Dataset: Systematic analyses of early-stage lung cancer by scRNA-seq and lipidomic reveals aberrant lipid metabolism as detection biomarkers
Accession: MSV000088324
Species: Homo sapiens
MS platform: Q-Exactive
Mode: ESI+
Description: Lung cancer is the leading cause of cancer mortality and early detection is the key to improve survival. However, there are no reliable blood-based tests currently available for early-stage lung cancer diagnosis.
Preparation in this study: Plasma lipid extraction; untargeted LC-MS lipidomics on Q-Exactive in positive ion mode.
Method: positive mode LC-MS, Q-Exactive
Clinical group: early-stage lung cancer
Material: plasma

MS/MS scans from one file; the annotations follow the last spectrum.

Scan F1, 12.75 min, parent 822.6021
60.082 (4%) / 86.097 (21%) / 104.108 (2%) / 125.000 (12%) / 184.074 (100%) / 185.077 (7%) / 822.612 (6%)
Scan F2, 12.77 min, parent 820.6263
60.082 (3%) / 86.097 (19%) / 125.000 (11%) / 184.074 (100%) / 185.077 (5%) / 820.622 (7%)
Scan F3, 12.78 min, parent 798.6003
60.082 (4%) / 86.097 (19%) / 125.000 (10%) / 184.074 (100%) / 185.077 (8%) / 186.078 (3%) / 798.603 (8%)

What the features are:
F1 (822.6021): Composition C47H85NO8P+; not identified further.
Fragment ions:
86.097 = C5H12N+
125.000 = C2H6O4P+
184.074 = C5H15NO4P+
822.612 = precursor
F2 (820.6263): [M+H]+ of PC O-40:6, C48H86NO7P (rule-based lipid annotation).
Fragment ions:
86.097 = C5H12N+
125.000 = C2H6O4P+
184.074 = C5H15NO4P+
820.622 = precursor
F3 (798.6003): Composition C45H85NO8P+; not identified further. Class: Glycerophospholipids.
Fragment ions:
86.097 = C5H12N+
125.000 = C2H6O4P+
184.074 = C5H15NO4P+
798.603 = precursor
